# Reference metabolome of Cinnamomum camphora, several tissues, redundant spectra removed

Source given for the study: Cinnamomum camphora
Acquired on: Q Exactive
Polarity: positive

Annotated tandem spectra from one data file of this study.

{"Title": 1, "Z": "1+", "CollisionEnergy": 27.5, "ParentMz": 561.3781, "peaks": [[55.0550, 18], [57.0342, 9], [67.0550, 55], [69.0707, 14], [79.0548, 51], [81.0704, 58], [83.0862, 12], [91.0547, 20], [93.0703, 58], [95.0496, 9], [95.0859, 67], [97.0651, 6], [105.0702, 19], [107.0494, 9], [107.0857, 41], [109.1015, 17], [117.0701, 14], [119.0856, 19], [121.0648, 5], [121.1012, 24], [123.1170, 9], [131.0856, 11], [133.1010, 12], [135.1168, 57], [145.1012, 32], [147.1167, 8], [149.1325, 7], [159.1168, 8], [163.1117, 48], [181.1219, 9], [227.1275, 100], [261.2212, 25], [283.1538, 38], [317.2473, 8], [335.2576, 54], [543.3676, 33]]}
Ion formula C33H53O7+; adduct and structure open.
Peak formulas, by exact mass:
543.3676 C33H51O6+ (H2O lost)
335.2576 C21H35O3+
317.2473 C21H33O2+
283.1538 C15H23O5+
261.2212 C18H29O+
227.1275 C12H19O4+
181.1219 C11H17O2+
163.1117 C11H15O+
159.1168 C12H15+
149.1325 C11H17+
147.1167 C11H15+
145.1012 C11H13+
135.1168 C10H15+
133.1010 C10H13+
131.0856 C10H11+
123.1170 C9H15+
121.1012 C9H13+
121.0648 C8H9O+
119.0856 C9H11+
117.0701 C9H9+
109.1015 C8H13+
107.0857 C8H11+
107.0494 C7H7O+
105.0702 C8H9+
97.0651 C6H9O+
95.0859 C7H11+
95.0496 C6H7O+
93.0703 C7H9+
91.0547 C7H7+
83.0862 C6H11+
81.0704 C6H9+
79.0548 C6H7+
69.0707 C5H9+
67.0550 C5H7+
57.0342 C3H5O+
55.0550 C4H7+

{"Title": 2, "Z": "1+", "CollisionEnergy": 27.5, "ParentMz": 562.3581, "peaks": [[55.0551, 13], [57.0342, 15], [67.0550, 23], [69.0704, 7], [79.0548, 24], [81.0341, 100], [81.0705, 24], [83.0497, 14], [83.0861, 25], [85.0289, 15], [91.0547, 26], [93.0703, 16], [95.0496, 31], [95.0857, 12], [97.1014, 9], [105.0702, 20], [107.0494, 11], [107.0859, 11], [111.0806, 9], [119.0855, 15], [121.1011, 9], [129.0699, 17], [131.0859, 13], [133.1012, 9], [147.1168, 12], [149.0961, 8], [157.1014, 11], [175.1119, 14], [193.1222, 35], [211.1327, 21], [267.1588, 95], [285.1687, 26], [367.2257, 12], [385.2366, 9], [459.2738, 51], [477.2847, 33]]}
Ion C28H52NO10+, likely [M+NH4]+ of C28H48O10; structure open.
Peak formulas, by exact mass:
477.2847 C27H41O7+ (CH11NO3 lost)
459.2738 C27H39O6+ (CH13NO4 lost)
267.1588 C15H23O4+
211.1327 C12H19O3+
193.1222 C12H17O2+
175.1119 C12H15O+
157.1014 C12H13+
149.0961 C10H13O+
147.1168 C11H15+
133.1012 C10H13+
131.0859 C10H11+
129.0699 C10H9+
121.1011 C9H13+
119.0855 C9H11+
111.0806 C7H11O+
107.0859 C8H11+
107.0494 C7H7O+
105.0702 C8H9+
97.1014 C7H13+
95.0857 C7H11+
95.0496 C6H7O+
93.0703 C7H9+
91.0547 C7H7+
85.0289 C4H5O2+
83.0861 C6H11+
83.0497 C5H7O+
81.0705 C6H9+
81.0341 C5H5O+
79.0548 C6H7+
69.0704 C5H9+
67.0550 C5H7+
57.0342 C3H5O+
55.0551 C4H7+

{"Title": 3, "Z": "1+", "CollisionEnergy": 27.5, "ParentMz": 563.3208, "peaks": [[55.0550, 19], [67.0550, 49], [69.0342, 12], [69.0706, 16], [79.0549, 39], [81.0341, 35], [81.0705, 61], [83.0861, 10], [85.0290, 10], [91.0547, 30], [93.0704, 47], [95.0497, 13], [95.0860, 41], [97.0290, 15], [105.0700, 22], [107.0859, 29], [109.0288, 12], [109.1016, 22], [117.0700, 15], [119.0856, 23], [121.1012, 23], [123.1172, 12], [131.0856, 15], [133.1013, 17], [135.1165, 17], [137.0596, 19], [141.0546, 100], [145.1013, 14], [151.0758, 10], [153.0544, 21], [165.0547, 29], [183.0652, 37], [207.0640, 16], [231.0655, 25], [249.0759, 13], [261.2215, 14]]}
Ion formula C31H47O9+; adduct and structure open.
Peak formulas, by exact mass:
261.2215 C18H29O+
249.0759 C13H13O5+
231.0655 C13H11O4+
183.0652 C9H11O4+
165.0547 C9H9O3+
153.0544 C8H9O3+
151.0758 C9H11O2+
145.1013 C11H13+
141.0546 C7H9O3+
137.0596 C8H9O2+
135.1165 C10H15+
133.1013 C10H13+
131.0856 C10H11+
123.1172 C9H15+
121.1012 C9H13+
119.0856 C9H11+
117.0700 C9H9+
109.1016 C8H13+
109.0288 C6H5O2+
107.0859 C8H11+
105.0700 C8H9+
97.0290 C5H5O2+
95.0860 C7H11+
95.0497 C6H7O+
93.0704 C7H9+
91.0547 C7H7+
85.0290 C4H5O2+
83.0861 C6H11+
81.0705 C6H9+
81.0341 C5H5O+
79.0549 C6H7+
69.0706 C5H9+
69.0342 C4H5O+
67.0550 C5H7+
55.0550 C4H7+

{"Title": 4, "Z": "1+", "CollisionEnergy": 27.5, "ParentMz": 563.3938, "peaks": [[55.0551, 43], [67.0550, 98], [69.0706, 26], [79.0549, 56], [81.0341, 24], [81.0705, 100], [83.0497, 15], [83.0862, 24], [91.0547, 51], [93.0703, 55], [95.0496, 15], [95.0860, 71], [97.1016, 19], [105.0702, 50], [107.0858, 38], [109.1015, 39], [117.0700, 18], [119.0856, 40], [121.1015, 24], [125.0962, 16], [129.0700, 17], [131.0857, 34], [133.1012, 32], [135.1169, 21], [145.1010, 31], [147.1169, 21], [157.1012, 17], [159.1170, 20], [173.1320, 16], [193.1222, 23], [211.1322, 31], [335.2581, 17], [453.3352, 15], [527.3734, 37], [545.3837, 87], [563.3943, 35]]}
Ion formula C33H55O7+; adduct and structure open.
Peak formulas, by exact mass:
563.3943 C33H55O7+ precursor
545.3837 C33H53O6+ (H2O lost)
527.3734 C33H51O5+ (2 H2O lost)
453.3352 C30H45O3+ (C3H10O4 lost)
335.2581 C21H35O3+
211.1322 C12H19O3+
193.1222 C12H17O2+
173.1320 C13H17+
159.1170 C12H15+
157.1012 C12H13+
147.1169 C11H15+
145.1010 C11H13+
135.1169 C10H15+
133.1012 C10H13+
131.0857 C10H11+
129.0700 C10H9+
125.0962 C8H13O+
121.1015 C9H13+
119.0856 C9H11+
117.0700 C9H9+
109.1015 C8H13+
107.0858 C8H11+
105.0702 C8H9+
97.1016 C7H13+
95.0860 C7H11+
95.0496 C6H7O+
93.0703 C7H9+
91.0547 C7H7+
83.0862 C6H11+
83.0497 C5H7O+
81.0705 C6H9+
81.0341 C5H5O+
79.0549 C6H7+
69.0706 C5H9+
67.0550 C5H7+
55.0551 C4H7+

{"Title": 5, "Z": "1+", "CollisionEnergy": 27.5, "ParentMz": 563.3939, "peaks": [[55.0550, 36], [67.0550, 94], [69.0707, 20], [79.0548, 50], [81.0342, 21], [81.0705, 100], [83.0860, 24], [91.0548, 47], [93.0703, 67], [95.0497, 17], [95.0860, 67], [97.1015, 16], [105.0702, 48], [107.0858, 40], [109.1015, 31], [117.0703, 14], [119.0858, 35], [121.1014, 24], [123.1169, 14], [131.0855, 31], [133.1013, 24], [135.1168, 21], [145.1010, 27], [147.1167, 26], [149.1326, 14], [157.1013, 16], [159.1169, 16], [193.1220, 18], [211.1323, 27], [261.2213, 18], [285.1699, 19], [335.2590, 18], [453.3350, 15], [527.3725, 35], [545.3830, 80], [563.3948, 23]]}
Ion formula C33H55O7+; adduct and structure open.
Peak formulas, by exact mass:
563.3948 C33H55O7+ precursor
545.3830 C33H53O6+ (H2O lost)
527.3725 C33H51O5+ (2 H2O lost)
335.2590 C21H35O3+
285.1699 C15H25O5+
261.2213 C18H29O+
211.1323 C12H19O3+
193.1220 C12H17O2+
159.1169 C12H15+
157.1013 C12H13+
149.1326 C11H17+
147.1167 C11H15+
145.1010 C11H13+
135.1168 C10H15+
133.1013 C10H13+
131.0855 C10H11+
123.1169 C9H15+
121.1014 C9H13+
119.0858 C9H11+
117.0703 C9H9+
109.1015 C8H13+
107.0858 C8H11+
105.0702 C8H9+
97.1015 C7H13+
95.0860 C7H11+
95.0497 C6H7O+
93.0703 C7H9+
91.0548 C7H7+
83.0860 C6H11+
81.0705 C6H9+
81.0342 C5H5O+
79.0548 C6H7+
69.0707 C5H9+
67.0550 C5H7+
55.0550 C4H7+

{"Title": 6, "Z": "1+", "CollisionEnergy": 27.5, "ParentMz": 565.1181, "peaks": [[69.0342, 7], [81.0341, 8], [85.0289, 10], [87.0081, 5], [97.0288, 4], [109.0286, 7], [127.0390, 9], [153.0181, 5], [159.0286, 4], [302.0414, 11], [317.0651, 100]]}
Isorhamnetin 3-(6''-malonylglucoside), COc1cc(-c2oc3cc(O)cc(O)c3c(=O)c2OC2OC(COC(=O)CC(=O)O)C(O)C(O)C2O)ccc1O or a close isomer (C25H24O15, [M+H]+). Class: Flavonoids.
Possible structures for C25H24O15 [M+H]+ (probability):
Isorhamnetin 3-(6''-malonylglucoside), COc1cc(-c2oc3cc(O)cc(O)c3c(=O)c2OC2OC(COC(=O)CC(=O)O)C(O)C(O)C2O)ccc1O 0.48
something else 0.52
Peak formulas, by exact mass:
317.0651 C16H13O7+
302.0414 C15H10O7+•
159.0286 C6H7O5+
153.0181 C7H5O4+
127.0390 C6H7O3+
109.0286 C6H5O2+
97.0288 C5H5O2+
87.0081 C3H3O3+
85.0289 C4H5O2+
81.0341 C5H5O+
69.0342 C4H5O+

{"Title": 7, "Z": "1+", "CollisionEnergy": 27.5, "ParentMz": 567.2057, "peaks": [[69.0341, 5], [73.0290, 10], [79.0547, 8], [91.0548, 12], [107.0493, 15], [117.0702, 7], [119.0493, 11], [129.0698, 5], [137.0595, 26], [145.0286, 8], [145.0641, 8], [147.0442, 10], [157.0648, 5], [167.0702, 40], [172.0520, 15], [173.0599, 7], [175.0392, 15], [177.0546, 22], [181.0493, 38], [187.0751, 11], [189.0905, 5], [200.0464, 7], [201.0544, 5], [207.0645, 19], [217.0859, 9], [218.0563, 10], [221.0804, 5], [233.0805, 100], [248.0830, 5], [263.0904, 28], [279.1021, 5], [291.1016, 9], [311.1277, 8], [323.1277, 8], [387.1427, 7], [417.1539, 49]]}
Ion C27H35O13+, likely [M+H]+ of C27H34O13; structure open.
Peak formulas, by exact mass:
417.1539 C22H25O8+ (C5H10O5 lost)
323.1277 C20H19O4+
311.1277 C19H19O4+
291.1016 C19H15O3+
279.1021 C18H15O3+
233.0805 C13H13O4+
221.0804 C12H13O4+
217.0859 C13H13O3+
207.0645 C11H11O4+
201.0544 C12H9O3+
189.0905 C12H13O2+
187.0751 C12H11O2+
181.0493 C9H9O4+
177.0546 C10H9O3+
175.0392 C10H7O3+
173.0599 C11H9O2+
172.0520 C11H8O2+•
167.0702 C9H11O3+
157.0648 C11H9O+
147.0442 C9H7O2+
145.0641 C10H9O+
145.0286 C9H5O2+
137.0595 C8H9O2+
129.0698 C10H9+
119.0493 C8H7O+
117.0702 C9H9+
107.0493 C7H7O+
91.0548 C7H7+
79.0547 C6H7+
73.0290 C3H5O2+
69.0341 C4H5O+

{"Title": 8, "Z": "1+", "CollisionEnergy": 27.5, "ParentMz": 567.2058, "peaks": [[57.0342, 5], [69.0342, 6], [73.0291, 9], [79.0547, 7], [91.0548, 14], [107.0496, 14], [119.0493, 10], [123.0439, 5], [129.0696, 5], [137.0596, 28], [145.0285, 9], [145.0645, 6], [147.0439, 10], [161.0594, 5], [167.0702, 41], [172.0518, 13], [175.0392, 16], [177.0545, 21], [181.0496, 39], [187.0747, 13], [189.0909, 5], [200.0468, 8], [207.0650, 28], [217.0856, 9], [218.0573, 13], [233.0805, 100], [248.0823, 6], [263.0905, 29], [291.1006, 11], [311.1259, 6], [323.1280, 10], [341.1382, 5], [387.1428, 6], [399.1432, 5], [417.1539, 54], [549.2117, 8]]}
Ion C27H35O13+, likely [M+H]+ of C27H34O13; structure open.
Peak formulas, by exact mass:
417.1539 C22H25O8+ (C5H10O5 lost)
399.1432 C22H23O7+ (C5H12O6 lost)
341.1382 C20H21O5+
323.1280 C20H19O4+
233.0805 C13H13O4+
218.0573 C12H10O4+•
217.0856 C13H13O3+
207.0650 C11H11O4+
189.0909 C12H13O2+
187.0747 C12H11O2+
181.0496 C9H9O4+
177.0545 C10H9O3+
175.0392 C10H7O3+
172.0518 C11H8O2+•
167.0702 C9H11O3+
161.0594 C10H9O2+
147.0439 C9H7O2+
145.0645 C10H9O+
145.0285 C9H5O2+
137.0596 C8H9O2+
129.0696 C10H9+
123.0439 C7H7O2+
119.0493 C8H7O+
107.0496 C7H7O+
91.0548 C7H7+
79.0547 C6H7+
73.0291 C3H5O2+
69.0342 C4H5O+
57.0342 C3H5O+

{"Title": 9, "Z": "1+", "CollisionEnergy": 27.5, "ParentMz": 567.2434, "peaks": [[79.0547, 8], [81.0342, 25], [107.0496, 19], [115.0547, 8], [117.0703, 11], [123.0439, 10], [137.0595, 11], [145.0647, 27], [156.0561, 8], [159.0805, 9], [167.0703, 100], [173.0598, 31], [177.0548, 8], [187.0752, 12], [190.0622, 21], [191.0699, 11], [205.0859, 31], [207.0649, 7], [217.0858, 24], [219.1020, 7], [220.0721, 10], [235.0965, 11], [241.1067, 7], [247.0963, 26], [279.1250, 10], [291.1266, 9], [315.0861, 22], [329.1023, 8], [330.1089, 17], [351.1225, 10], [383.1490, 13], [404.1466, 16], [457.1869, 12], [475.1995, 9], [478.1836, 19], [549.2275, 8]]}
Ion C28H39O12+, likely [M+H]+ of C28H38O12; structure open.
Possible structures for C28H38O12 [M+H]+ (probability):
COc1cc(C2OCC3C(c4cc(OC)c(OC(CO)CO)c(OC)c4)OCC23)cc(OC)c1OC(CO)CO (in silico) 0.12
something else 0.88
Peak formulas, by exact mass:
478.1836 C24H30O10+•
457.1869 C25H29O8+ (C3H10O4 lost)
404.1466 C21H24O8+•
330.1089 C18H18O6+•
329.1023 C18H17O6+
315.0861 C17H15O6+
247.0963 C14H15O4+
241.1067 C12H17O5+
235.0965 C13H15O4+
219.1020 C13H15O3+
217.0858 C13H13O3+
207.0649 C11H11O4+
205.0859 C12H13O3+
191.0699 C11H11O3+
190.0622 C11H10O3+•
187.0752 C12H11O2+
177.0548 C10H9O3+
173.0598 C11H9O2+
167.0703 C9H11O3+
159.0805 C11H11O+
145.0647 C10H9O+
137.0595 C8H9O2+
123.0439 C7H7O2+
117.0703 C9H9+
115.0547 C9H7+
107.0496 C7H7O+
81.0342 C5H5O+
79.0547 C6H7+

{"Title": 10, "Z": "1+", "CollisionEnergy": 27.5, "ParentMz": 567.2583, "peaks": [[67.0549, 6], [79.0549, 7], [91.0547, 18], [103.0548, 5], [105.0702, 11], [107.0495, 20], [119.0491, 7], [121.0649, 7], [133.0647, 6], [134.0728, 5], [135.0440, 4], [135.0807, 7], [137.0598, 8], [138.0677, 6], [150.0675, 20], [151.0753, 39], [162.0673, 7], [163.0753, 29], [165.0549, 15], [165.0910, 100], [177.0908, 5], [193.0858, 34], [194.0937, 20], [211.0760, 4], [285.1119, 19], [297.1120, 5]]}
Tentative composition C32H39O9+.
Peak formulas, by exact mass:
297.1120 C18H17O4+
285.1119 C17H17O4+
211.0760 C14H11O2+
194.0937 C11H14O3+•
193.0858 C11H13O3+
177.0908 C11H13O2+
165.0910 C10H13O2+
165.0549 C9H9O3+
163.0753 C10H11O2+
151.0753 C9H11O2+
150.0675 C9H10O2+•
137.0598 C8H9O2+
135.0807 C9H11O+
135.0440 C8H7O2+
133.0647 C9H9O+
121.0649 C8H9O+
119.0491 C8H7O+
107.0495 C7H7O+
105.0702 C8H9+
103.0548 C8H7+
91.0547 C7H7+
79.0549 C6H7+
67.0549 C5H7+

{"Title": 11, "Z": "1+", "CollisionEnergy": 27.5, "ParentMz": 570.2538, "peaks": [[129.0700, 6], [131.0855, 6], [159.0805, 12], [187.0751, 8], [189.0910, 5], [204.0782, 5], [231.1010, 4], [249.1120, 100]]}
Ion C27H40NO12+, likely [M+NH4]+ of C27H36O12; structure open.
Possible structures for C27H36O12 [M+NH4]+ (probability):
Lyoniside, COc1cc(C2c3c(cc(OC)c(O)c3OC)CC(CO)C2COC2OCC(O)C(O)C2O)cc(OC)c1O 0.23
COc1cc(C2c3c(cc(OC)c(O)c3OC)CC(COC3OCC(O)C(O)C3O)C2CO)cc(OC)c1O (in silico) 0.06
something else 0.71
Peak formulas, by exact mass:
249.1120 C14H17O4+
231.1010 C14H15O3+
189.0910 C12H13O2+
187.0751 C12H11O2+
159.0805 C11H11O+
131.0855 C10H11+
129.0700 C10H9+

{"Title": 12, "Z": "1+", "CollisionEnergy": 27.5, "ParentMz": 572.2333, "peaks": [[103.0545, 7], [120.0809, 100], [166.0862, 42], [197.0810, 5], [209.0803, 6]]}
Tentative composition C26H38NO13+.
Peak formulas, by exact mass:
209.0803 C11H13O4+
197.0810 C10H13O4+
166.0862 C9H12NO2+
120.0809 C8H10N+
103.0545 C8H7+
